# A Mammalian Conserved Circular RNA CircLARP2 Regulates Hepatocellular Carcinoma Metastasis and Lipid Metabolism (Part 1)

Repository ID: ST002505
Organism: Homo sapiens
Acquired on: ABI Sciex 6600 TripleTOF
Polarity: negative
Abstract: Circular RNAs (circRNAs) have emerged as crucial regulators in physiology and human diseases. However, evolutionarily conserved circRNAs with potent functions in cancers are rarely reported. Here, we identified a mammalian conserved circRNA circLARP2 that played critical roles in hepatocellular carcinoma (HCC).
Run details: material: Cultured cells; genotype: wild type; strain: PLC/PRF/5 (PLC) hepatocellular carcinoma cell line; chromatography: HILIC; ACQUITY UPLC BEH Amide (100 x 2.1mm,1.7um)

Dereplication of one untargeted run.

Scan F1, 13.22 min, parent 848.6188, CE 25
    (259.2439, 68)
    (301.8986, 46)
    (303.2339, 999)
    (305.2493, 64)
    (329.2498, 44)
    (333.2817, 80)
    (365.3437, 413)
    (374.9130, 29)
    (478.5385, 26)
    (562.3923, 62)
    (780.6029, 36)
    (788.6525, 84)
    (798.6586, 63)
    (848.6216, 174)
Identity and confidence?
Lipid: PE 20:4_24:1 (C49H88NO8P, [M-H]-). Chain lengths come from the fragments; sn-positions and double-bond positions are open.
Fragment ions: 259.2439 = C19H31-; 303.2339 = C20H31O2-; 305.2493 = C20H33O2-; 329.2498 = C22H33O2-; 333.2817 = C22H37O2-; 365.3437 = C24H45O2-; 848.6216 = precursor

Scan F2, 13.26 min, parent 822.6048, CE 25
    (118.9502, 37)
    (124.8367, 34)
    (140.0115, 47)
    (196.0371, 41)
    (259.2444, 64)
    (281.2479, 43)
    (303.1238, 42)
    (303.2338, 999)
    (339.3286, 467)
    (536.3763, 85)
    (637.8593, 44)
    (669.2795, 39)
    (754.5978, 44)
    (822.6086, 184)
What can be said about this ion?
PE 20:4_22:0, C47H86NO8P, [M-H]-; phosphatidylethanolamine by its class-specific fragments.
Fragment ions: 140.0115 = C2H7NO4P-; 259.2444 = C19H31-; 303.2338 = C20H31O2-; 339.3286 = C22H43O2-; 822.6086 = precursor

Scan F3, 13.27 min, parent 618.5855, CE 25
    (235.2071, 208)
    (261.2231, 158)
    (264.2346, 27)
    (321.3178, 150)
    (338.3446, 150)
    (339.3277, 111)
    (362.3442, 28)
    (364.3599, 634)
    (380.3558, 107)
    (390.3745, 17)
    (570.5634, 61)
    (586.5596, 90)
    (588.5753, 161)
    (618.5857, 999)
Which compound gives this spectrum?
The ion is C40H76NO3-.
Fragment ions: 235.2071 = C16H27O-; 261.2231 = C18H29O-; 264.2346 = C17H30NO-; 321.3178 = C22H41O-; 338.3446 = C22H44NO-; 339.3277 = C22H43O2-; 362.3442 = C24H44NO-; 364.3599 = C24H46NO-; 380.3558 = C24H46NO2-; 570.5634 = C39H72NO- loss of CH4O2; 586.5596 = C39H72NO2- loss of CH4O; 588.5753 = C39H74NO2- loss of CH2O; 618.5857 = precursor

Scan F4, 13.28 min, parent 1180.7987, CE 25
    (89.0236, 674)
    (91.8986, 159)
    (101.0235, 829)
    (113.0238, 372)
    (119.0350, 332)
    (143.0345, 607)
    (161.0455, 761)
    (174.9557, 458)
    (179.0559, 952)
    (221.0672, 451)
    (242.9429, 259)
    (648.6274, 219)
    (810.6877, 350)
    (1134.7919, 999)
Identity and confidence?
The ion is C61H114NO20-. Class: Sphingolipids.
Fragment ions: 119.0350 = C4H7O4-; 143.0345 = C6H7O4-; 161.0455 = C6H9O5-; 179.0559 = C6H11O6-; 221.0672 = C8H13O7-; 810.6877 = C48H92NO8-; 1134.7919 = C60H112NO18- loss of CH2O2

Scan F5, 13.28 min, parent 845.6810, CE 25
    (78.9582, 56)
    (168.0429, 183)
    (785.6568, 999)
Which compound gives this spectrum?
Lipid: SM 41:1;O2 (C46H93N2O6P, [M+HCOO]-).
Fragment ions: 168.0429 = C4H11NO4P-; 785.6568 = C45H90N2O6P- loss of C2H4O2

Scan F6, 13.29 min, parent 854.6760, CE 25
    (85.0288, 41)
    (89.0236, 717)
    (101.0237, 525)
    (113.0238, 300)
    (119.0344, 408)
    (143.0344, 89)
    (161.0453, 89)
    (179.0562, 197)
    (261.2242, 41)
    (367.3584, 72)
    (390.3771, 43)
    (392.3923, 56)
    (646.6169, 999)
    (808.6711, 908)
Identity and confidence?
The ion is C49H92NO10-.
Fragment ions: 85.0288 = C4H5O2-; 161.0453 = C6H9O5-; 179.0562 = C6H11O6-; 261.2242 = C18H29O-; 367.3584 = C24H47O2-; 392.3923 = C26H50NO-; 646.6169 = C42H80NO3-; 808.6711 = C48H90NO8- loss of CH2O2

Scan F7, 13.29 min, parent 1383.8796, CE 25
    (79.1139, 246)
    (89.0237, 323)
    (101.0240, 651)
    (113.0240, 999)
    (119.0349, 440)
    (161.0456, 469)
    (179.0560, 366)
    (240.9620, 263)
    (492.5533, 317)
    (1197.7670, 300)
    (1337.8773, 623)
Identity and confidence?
The ion is C69H127N2O25-. Class: Sphingolipids.
Fragment ions: 101.0240 = C4H5O3-; 113.0240 = C5H5O3-; 119.0349 = C4H7O4-; 161.0456 = C6H9O5-; 179.0560 = C6H11O6-; 492.5533 = C34H70N-; 1197.7670 = C60H111NO22-•

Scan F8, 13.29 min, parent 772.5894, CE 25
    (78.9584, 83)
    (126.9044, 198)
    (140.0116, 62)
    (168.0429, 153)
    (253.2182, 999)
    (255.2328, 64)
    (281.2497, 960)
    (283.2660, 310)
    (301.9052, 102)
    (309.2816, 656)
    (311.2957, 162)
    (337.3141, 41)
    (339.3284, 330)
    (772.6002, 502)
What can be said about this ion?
Lipid: PE 38:1 (C43H84NO8P, [M-H]-).
Fragment ions: 78.9584 = O3P-; 140.0116 = C2H7NO4P-; 168.0429 = C4H11NO4P-; 253.2182 = C16H29O2-; 255.2328 = C16H31O2-; 281.2497 = C18H33O2-; 283.2660 = C18H35O2-; 309.2816 = C20H37O2-; 311.2957 = C20H39O2-; 339.3284 = C22H43O2-

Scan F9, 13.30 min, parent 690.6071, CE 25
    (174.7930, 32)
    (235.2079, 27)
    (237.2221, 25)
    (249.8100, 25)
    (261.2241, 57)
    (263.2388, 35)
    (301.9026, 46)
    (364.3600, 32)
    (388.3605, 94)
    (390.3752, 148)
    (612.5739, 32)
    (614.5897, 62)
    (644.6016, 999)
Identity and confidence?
The ion is C43H80NO5-.
Fragment ions: 261.2241 = C18H29O-; 388.3605 = C26H46NO-; 390.3752 = C26H48NO-; 614.5897 = C41H76NO2- loss of C2H4O3; 644.6016 = C42H78NO3- loss of CH2O2

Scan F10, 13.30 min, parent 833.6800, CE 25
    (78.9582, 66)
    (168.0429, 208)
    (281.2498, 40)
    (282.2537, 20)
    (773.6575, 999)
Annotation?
[M+HCOO]- of SM 40:0;O2, C45H93N2O6P (rule-based lipid annotation).
Fragment ions: 168.0429 = C4H11NO4P-; 773.6575 = C44H90N2O6P- loss of C2H4O2

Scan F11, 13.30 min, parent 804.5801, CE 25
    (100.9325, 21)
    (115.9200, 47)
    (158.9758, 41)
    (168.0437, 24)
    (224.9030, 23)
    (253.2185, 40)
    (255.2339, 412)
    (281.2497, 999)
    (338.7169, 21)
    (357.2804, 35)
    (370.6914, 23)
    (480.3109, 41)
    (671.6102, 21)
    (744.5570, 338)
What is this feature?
PC 16:0_18:1, C42H82NO8P, [M+HCOO]-; phosphatidylcholine by its class-specific fragments.
Fragment ions: 255.2339 = C16H31O2-; 281.2497 = C18H33O2-; 480.3109 = C23H47NO7P-; 744.5570 = C41H79NO8P- loss of C2H4O2

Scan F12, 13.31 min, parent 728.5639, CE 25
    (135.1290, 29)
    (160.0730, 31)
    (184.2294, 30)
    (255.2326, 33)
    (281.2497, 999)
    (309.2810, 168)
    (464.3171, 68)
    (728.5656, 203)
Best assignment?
Likely formula C41H80NO7P ([M-H]-, ion C41H79NO7P-).
Fragment ions: 281.2497 = C18H33O2-; 309.2810 = C20H37O2-; 464.3171 = C23H47NO6P-; 728.5656 = precursor

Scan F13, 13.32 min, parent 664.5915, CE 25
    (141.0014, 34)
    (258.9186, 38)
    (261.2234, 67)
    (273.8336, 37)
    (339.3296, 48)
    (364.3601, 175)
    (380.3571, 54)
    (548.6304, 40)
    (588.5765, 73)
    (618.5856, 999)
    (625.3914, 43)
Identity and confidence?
The ion is C41H78NO5-.
Fragment ions: 261.2234 = C18H29O-; 364.3601 = C24H46NO-; 618.5856 = C40H76NO3- loss of CH2O2

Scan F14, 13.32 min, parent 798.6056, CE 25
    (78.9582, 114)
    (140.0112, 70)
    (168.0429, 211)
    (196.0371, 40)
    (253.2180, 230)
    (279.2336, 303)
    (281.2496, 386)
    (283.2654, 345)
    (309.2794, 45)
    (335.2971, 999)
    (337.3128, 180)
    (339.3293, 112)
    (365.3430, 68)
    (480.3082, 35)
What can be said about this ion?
PE 40:2, C45H86NO8P, [M-H]-; phosphatidylethanolamine by its class-specific fragments.
Fragment ions: 168.0429 = C4H11NO4P-; 253.2180 = C16H29O2-; 279.2336 = C18H31O2-; 281.2496 = C18H33O2-; 283.2654 = C18H35O2-; 335.2971 = C22H39O2-; 337.3128 = C22H41O2-; 365.3430 = C24H45O2-

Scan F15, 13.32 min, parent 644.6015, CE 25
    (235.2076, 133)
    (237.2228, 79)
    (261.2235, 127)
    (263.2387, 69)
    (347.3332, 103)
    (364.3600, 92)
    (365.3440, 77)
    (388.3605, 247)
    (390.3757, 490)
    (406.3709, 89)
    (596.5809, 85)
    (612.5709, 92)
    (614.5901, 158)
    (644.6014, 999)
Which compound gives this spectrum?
The ion is C42H78NO3-. Class: Sphingolipids.
Fragment ions: 235.2076 = C16H27O-; 237.2228 = C16H29O-; 261.2235 = C18H29O-; 263.2387 = C18H31O-; 347.3332 = C24H43O-; 364.3600 = C24H46NO-; 365.3440 = C24H45O2-; 388.3605 = C26H46NO-; 390.3757 = C26H48NO-; 406.3709 = C26H48NO2-; 596.5809 = C41H74NO- loss of CH4O2; 614.5901 = C41H76NO2- loss of CH2O; 644.6014 = precursor

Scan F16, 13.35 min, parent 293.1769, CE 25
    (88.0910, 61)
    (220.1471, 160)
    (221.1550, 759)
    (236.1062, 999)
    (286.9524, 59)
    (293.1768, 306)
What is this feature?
The ion is C17H25O4-.
Fragment ions: 220.1471 = C14H20O2-•; 221.1550 = C14H21O2- loss of C3H4O2; 236.1062 = C13H16O4-•; 293.1768 = precursor

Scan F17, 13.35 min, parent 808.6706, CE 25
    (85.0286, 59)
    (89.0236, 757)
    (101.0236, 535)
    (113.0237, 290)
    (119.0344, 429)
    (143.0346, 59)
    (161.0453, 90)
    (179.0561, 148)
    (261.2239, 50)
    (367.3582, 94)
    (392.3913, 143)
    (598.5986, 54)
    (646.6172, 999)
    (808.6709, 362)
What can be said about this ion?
Lipid HexCer 42:2;O2 (C48H91NO8, [M-H]-); chains and positions are not fixed.
Fragment ions: 119.0344 = C4H7O4-; 143.0346 = C6H7O4-; 161.0453 = C6H9O5-; 179.0561 = C6H11O6-; 261.2239 = C18H29O-; 392.3913 = C26H50NO-; 646.6172 = C42H80NO3-; 808.6709 = precursor

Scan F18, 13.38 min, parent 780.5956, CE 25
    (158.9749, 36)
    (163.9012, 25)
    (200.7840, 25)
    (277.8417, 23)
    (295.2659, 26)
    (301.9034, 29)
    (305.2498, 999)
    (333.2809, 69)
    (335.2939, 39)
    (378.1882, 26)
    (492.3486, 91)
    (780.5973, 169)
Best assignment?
The ion is C45H83NO7P-.
Fragment ions: 305.2498 = C20H33O2-; 333.2809 = C22H37O2-; 492.3486 = C25H51NO6P-; 780.5973 = precursor

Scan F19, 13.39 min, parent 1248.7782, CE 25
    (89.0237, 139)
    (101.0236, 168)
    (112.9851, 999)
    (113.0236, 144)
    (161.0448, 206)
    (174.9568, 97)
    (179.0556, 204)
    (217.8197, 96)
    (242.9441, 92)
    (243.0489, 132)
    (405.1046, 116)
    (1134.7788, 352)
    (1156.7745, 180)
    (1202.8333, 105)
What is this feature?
No annotation.

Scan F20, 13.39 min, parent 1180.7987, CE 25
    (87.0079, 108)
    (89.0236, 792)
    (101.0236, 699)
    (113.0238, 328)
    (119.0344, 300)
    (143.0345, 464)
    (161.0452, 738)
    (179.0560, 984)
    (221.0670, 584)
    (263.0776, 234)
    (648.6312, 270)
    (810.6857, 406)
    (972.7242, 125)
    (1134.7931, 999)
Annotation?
The ion is C61H114NO20-. Class: Sphingolipids.
Fragment ions: 143.0345 = C6H7O4-; 161.0452 = C6H9O5-; 179.0560 = C6H11O6-; 221.0670 = C8H13O7-; 263.0776 = C10H15O8-; 810.6857 = C48H92NO8-; 972.7242 = C50H102NO16-; 1134.7931 = C60H112NO18- loss of CH2O2

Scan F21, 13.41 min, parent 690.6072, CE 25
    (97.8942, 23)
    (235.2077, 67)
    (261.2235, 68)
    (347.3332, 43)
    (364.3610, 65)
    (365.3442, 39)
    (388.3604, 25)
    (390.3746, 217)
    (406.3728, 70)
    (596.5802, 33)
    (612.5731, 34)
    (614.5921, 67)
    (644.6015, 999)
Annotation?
The ion is C43H80NO5-.
Fragment ions: 235.2077 = C16H27O-; 261.2235 = C18H29O-; 347.3332 = C24H43O-; 390.3746 = C26H48NO-; 644.6015 = C42H78NO3- loss of CH2O2

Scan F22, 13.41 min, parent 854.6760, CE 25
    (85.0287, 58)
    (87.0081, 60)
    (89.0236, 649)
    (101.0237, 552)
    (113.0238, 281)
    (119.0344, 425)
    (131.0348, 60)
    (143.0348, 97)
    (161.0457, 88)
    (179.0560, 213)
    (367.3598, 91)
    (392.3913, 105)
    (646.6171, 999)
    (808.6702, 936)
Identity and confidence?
The ion is C49H92NO10-.
Fragment ions: 87.0081 = C3H3O3-; 113.0238 = C5H5O3-; 119.0344 = C4H7O4-; 131.0348 = C5H7O4-; 143.0348 = C6H7O4-; 161.0457 = C6H9O5-; 179.0560 = C6H11O6-; 367.3598 = C24H47O2-; 392.3913 = C26H50NO-; 646.6171 = C42H80NO3-; 808.6702 = C48H90NO8- loss of CH2O2

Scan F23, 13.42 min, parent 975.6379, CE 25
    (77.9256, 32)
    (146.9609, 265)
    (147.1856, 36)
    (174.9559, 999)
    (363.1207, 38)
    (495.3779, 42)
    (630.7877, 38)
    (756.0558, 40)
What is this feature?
Unknown.

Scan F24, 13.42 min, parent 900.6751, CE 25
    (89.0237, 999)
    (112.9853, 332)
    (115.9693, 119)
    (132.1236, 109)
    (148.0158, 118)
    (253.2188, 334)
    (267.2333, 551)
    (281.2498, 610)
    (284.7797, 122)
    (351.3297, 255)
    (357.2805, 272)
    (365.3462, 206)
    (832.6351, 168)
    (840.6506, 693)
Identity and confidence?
Head-group and chain ions give phosphatidylcholine: PC 18:1_23:1, C49H94NO8P, [M+HCOO]-.
Fragment ions: 253.2188 = C16H29O2-; 267.2333 = C17H31O2-; 281.2498 = C18H33O2-; 357.2805 = C24H37O2-; 840.6506 = C48H91NO8P- loss of C2H4O2

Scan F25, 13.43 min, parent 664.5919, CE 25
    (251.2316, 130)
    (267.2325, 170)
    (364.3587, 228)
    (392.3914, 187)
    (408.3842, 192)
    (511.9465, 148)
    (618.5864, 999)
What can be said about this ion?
The ion is C41H78NO5-. Class: Sphingolipids.
Fragment ions: 364.3587 = C24H46NO-; 392.3914 = C26H50NO-; 618.5864 = C40H76NO3- loss of CH2O2

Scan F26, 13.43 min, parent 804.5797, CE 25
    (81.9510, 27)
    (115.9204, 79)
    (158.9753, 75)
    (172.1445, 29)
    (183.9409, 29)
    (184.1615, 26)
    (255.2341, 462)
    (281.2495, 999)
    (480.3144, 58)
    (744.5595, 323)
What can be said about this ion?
Level 3: PC 16:0_18:1 | C42H82NO8P | [M+HCOO]-.
Fragment ions: 255.2341 = C16H31O2-; 281.2495 = C18H33O2-; 744.5595 = C41H79NO8P- loss of C2H4O2

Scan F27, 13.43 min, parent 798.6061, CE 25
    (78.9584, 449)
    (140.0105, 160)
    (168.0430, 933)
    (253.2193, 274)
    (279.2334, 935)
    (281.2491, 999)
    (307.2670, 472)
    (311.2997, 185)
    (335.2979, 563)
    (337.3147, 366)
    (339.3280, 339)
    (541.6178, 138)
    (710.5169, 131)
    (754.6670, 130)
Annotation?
Likely formula C45H86NO8P ([M-H]-, ion C45H85NO8P-). Class: Glycerophospholipids.
Fragment ions: 78.9584 = O3P-; 168.0430 = C4H11NO4P-; 279.2334 = C18H31O2-; 281.2491 = C18H33O2-; 339.3280 = C22H43O2-; 710.5169 = C40H73NO7P- loss of C5H12O

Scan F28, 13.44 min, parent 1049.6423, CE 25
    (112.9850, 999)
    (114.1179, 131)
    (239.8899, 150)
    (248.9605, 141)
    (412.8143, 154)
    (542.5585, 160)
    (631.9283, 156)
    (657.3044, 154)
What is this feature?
No annotation.

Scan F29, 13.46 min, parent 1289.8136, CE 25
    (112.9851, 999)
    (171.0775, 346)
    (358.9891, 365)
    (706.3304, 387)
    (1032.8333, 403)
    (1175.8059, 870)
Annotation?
The ion is C64H116F3N2O20-. Class: Sphingolipids. This ion alone may not settle the call.
Fragment ions: 112.9851 = C2F3O2-; 171.0775 = C7H11N2O3-

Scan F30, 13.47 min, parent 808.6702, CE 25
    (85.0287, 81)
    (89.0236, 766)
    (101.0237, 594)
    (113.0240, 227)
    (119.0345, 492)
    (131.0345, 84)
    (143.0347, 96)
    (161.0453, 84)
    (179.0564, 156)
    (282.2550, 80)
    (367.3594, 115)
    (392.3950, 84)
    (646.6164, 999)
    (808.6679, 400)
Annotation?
Lipid HexCer 42:2;O2 (C48H91NO8, [M-H]-); chains and positions are not fixed.
Fragment ions: 113.0240 = C5H5O3-; 119.0345 = C4H7O4-; 131.0345 = C5H7O4-; 143.0347 = C6H7O4-; 161.0453 = C6H9O5-; 179.0564 = C6H11O6-; 367.3594 = C24H47O2-; 646.6164 = C42H80NO3-; 808.6679 = precursor

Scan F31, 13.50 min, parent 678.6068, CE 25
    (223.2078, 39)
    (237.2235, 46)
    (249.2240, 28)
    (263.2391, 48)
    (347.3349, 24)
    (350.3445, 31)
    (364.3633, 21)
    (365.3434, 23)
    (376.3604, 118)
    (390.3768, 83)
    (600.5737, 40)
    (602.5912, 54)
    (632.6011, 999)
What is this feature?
The ion is C42H80NO5-. Class: Sphingolipids.
Fragment ions: 237.2235 = C16H29O-; 263.2391 = C18H31O-; 376.3604 = C25H46NO-; 602.5912 = C40H76NO2- loss of C2H4O3; 632.6011 = C41H78NO3- loss of CH2O2

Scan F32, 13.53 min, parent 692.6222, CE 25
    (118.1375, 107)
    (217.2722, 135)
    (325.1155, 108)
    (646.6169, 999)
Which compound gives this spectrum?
The ion is C43H82NO5-.
Fragment ions: 646.6169 = C42H80NO3- loss of CH2O2

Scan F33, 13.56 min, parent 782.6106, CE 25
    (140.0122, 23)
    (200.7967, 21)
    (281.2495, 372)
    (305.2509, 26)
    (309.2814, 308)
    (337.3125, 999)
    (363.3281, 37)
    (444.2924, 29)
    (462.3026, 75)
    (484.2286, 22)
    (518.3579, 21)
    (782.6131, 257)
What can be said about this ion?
Likely formula C45H86NO7P ([M-H]-, ion C45H85NO7P-). Class: Glycerophospholipids.
Fragment ions: 281.2495 = C18H33O2-; 309.2814 = C20H37O2-; 337.3125 = C22H41O2-; 782.6131 = precursor
